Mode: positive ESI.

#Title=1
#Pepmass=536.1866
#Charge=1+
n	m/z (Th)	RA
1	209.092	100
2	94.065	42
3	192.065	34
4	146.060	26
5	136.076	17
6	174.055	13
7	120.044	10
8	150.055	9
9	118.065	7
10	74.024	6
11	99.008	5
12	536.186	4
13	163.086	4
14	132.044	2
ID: Formula C23H24F3N7O5 ([M+H]+), rings plus double bonds: 14. No structure assigned. Eluted at 4.6 min.
Peak assignments: 536.186: C23H25F3N7O5+ precursor; 209.092: C10H13N2O3+; 150.055: C8H8NO2+; 146.060: C9H8NO+; 136.076: C8H10NO+; 120.044: C7H6NO+; 118.065: C8H8N+; 99.008: C4H3O3+; 74.024: C2H4NO2+

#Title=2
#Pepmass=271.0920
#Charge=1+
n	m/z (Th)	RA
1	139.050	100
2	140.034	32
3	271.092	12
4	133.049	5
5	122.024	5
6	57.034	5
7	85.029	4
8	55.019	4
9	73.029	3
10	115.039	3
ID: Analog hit: Nicotinamide riboside | NC(=O)c1ccc[n+](C2OC(CO)C(O)C2O)c1 | [M]+ | delta +15.9949 | +O. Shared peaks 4, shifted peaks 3. Ion formula C11H15N2O6+. Treat the relationship as a lead only. Eluted at 4.6 min.
Peak assignments: 271.092: C11H15N2O6+ precursor; 139.050: C6H7N2O2+; 122.024: C6H4NO2+; 85.029: C4H5O2+; 73.029: C3H5O2+; 57.034: C3H5O+; 55.019: C3H3O+

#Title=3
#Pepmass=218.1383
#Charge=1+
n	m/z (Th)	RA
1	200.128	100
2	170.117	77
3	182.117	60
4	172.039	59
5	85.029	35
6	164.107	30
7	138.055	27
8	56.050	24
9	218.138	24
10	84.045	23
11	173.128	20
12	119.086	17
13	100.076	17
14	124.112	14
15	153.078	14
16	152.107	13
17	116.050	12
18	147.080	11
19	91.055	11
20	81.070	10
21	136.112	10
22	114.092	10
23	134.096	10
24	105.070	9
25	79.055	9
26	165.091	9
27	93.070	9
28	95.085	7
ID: Ion formula C10H20NO4+; adduct and structure open. Estimated probability 1.00. Eluted at 4.7 min.
Peak assignments: 218.138: C10H20NO4+ precursor; 200.128: C10H18NO3+; 182.117: C10H16NO2+; 170.117: C9H16NO2+; 165.091: C10H13O2+; 164.107: C10H14NO+; 153.078: C8H11NO2+•; 152.107: C9H14NO+; 147.080: C10H11O+; 138.055: C7H8NO2+; 136.112: C9H14N+; 134.096: C9H12N+; 124.112: C8H14N+; 119.086: C9H11+; 116.050: C8H6N+; 114.092: C6H12NO+; 105.070: C8H9+; 100.076: C5H10NO+; 95.085: C7H11+; 93.070: C7H9+; 91.055: C7H7+; 85.029: C4H5O2+; 84.045: C4H6NO+; 81.070: C6H9+; 79.055: C6H7+; 56.050: C3H6N+

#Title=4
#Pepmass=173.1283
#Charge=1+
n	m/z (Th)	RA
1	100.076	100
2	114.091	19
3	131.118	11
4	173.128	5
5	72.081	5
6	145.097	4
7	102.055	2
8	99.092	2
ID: Ion formula C8H17N2O2+; adduct and structure open. Likely class: Carboxylic acids and derivatives. Estimated probability 1.00. Eluted at 4.7 min.
Peak assignments: 173.128: C8H17N2O2+ precursor; 145.097: C6H13N2O2+; 131.118: C6H15N2O+; 114.091: C6H12NO+; 100.076: C5H10NO+; 72.081: C4H10N+

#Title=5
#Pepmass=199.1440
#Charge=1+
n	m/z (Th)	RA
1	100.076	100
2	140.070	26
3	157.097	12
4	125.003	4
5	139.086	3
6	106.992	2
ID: Ion formula C10H19N2O2+; adduct and structure open. Estimated probability 0.99. Eluted at 4.7 min.
Peak assignments: 157.097: C7H13N2O2+; 140.070: C7H10NO2+; 100.076: C5H10NO+

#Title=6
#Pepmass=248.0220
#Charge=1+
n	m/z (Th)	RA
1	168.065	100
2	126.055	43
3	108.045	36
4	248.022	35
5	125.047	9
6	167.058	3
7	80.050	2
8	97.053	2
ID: Ion formula C8H10NO6S+; adduct and structure open. Likely class: Organic sulfuric acids and derivatives. Estimated probability 1.00. Eluted at 4.7 min.
Peak assignments: 248.022: C8H10NO6S+ precursor; 168.065: C8H10NO3+; 126.055: C6H8NO2+; 108.045: C6H6NO+

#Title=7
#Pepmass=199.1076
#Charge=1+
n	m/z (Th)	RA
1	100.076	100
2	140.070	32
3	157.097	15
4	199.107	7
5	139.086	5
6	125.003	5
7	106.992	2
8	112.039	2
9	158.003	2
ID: Ion formula C9H15N2O3+; adduct and structure open. Estimated probability 0.99. Eluted at 4.7 min.
Peak assignments: 199.107: C9H15N2O3+ precursor; 157.097: C7H13N2O2+; 140.070: C7H10NO2+; 139.086: C7H11N2O+; 100.076: C5H10NO+

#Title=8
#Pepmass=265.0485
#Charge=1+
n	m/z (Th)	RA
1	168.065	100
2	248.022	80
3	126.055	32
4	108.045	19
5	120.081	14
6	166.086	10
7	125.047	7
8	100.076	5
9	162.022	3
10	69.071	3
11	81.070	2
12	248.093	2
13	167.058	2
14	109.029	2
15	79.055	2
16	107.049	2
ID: Ion C8H13N2O6S+, likely [M+NH4]+ of C8H9NO6S; structure open. Estimated probability 0.97. Eluted at 4.7 min.
Possible structures for C8H9NO6S [M+NH4]+ (probability): (5-acetamido-2-hydroxyphenyl) hydrogen sulfate, CC(=O)Nc1ccc(O)c(OS(=O)(=O)O)c1, p=0.17; CC(=O)Nc1ccc(OS(=O)(=O)O)c(O)c1 (in silico), p=0.11; 4-(acetylamino)-3-hydroxyphenyl hydrogen sulfate, CC(=O)Nc1ccc(OS(=O)(=O)O)cc1O, p=0.05; something else, p=0.67
Peak assignments: 168.065: C8H10NO3+; 126.055: C6H8NO2+; 120.081: C8H10N+; 108.045: C6H6NO+; 100.076: C5H10NO+

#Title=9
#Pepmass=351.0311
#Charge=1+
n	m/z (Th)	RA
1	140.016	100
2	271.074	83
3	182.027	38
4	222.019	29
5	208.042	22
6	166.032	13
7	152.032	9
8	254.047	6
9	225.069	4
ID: Ion C11H15N2O7S2+, likely [M+H]+ of C11H14N2O7S2; structure open. Likely class: Carboxylic acids and derivatives. Estimated probability 0.98. Eluted at 4.7 min.
Possible structures for C11H14N2O7S2 [M+H]+ (probability): CC(=O)Nc1ccc(OS(=O)(=O)O)c(SCC(N)C(=O)O)c1 (in silico), p=0.20; something else, p=0.80
Peak assignments: 208.042: C10H10NO2S+; 182.027: C8H8NO2S+; 166.032: C8H8NOS+; 140.016: C6H6NOS+

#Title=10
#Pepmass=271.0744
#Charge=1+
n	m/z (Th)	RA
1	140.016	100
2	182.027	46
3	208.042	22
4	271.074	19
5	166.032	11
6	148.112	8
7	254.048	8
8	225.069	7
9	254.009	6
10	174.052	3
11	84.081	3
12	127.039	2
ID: Ion formula C11H15N2O4S+; adduct and structure open. Likely class: Carboxylic acids and derivatives. Estimated probability 1.00. Co-elutes with scan 9, which gives this ion as a fragment: possibly formed in the source. Eluted at 4.8 min.
Peak assignments: 271.074: C11H15N2O4S+ precursor; 254.048: C11H12NO4S+; 225.069: C10H13N2O2S+; 208.042: C10H10NO2S+; 182.027: C8H8NO2S+; 166.032: C8H8NOS+; 148.112: C10H14N+; 140.016: C6H6NOS+

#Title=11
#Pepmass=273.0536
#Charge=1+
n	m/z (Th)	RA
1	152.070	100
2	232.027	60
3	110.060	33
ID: Ion formula C10H13N2O5S+; adduct and structure open. Estimated probability 0.98. Eluted at 4.8 min.
Peak assignments: 232.027: C8H10NO5S+; 152.070: C8H10NO2+; 110.060: C6H8NO+

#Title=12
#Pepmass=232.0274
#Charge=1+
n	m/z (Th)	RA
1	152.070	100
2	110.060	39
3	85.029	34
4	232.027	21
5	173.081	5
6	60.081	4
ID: Ion formula C8H10NO5S+; adduct and structure open. Likely class: Organic sulfuric acids and derivatives. Estimated probability 1.00. Eluted at 4.8 min.
Peak assignments: 232.027: C8H10NO5S+ precursor; 152.070: C8H10NO2+; 110.060: C6H8NO+; 85.029: C4H5O2+

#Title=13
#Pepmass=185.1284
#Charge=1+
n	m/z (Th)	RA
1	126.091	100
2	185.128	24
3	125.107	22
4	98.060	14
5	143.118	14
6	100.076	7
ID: Ion formula C9H17N2O2+; adduct and structure open. Likely class: Pyrrolidines. Estimated probability 1.00. Eluted at 4.8 min.
Peak assignments: 185.128: C9H17N2O2+ precursor; 143.118: C7H15N2O+; 126.091: C7H12NO+; 125.107: C7H13N2+; 100.076: C5H10NO+; 98.060: C5H8NO+

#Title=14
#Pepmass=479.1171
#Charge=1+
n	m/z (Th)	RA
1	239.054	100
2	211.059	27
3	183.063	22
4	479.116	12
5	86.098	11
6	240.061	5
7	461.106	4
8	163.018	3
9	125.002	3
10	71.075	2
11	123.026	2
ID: The ion is best explained as C17H17F2N10O3S+. Eluted at 8.2 min.

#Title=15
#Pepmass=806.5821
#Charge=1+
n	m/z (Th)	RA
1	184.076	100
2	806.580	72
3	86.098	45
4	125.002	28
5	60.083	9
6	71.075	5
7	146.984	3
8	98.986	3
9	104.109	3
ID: Ion formula C45H86KNO6P+; adduct and structure open. Another ion of the same compound would help confirm this. Estimated probability 0.94. Eluted at 8.7 min.
Peak assignments: 806.580: C45H86KNO6P+ precursor; 184.076: C12H10NO+

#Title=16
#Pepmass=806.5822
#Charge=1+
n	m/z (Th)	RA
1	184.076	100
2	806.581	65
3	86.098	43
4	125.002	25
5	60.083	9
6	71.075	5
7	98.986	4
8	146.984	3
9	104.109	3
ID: Ion formula C45H86KNO6P+; adduct and structure open. Another ion of the same compound would help confirm this. Estimated probability 0.93. Eluted at 9.3 min.
Peak assignments: 806.581: C45H86KNO6P+ precursor; 184.076: C12H10NO+

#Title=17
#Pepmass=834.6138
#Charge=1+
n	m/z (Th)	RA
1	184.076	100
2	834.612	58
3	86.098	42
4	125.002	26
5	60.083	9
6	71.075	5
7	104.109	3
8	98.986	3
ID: Ion formula C47H90KNO6P+; adduct and structure open. Another ion of the same compound would help confirm this. Estimated probability 0.98. Eluted at 10.7 min.
Peak assignments: 834.612: C47H90KNO6P+ precursor; 184.076: C12H10NO+

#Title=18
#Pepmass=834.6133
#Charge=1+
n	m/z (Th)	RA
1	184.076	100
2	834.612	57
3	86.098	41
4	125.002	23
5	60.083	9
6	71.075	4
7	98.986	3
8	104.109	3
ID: Ion formula C47H90KNO6P+; adduct and structure open. Another ion of the same compound would help confirm this. Estimated probability 0.98. Eluted at 11.1 min.
Peak assignments: 834.612: C47H90KNO6P+ precursor; 184.076: C12H10NO+

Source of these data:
Source: Homo sapiens
Study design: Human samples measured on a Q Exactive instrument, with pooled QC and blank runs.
Method: Q Exactive
Title: data grenoble-08-06-2020-blabla
Repository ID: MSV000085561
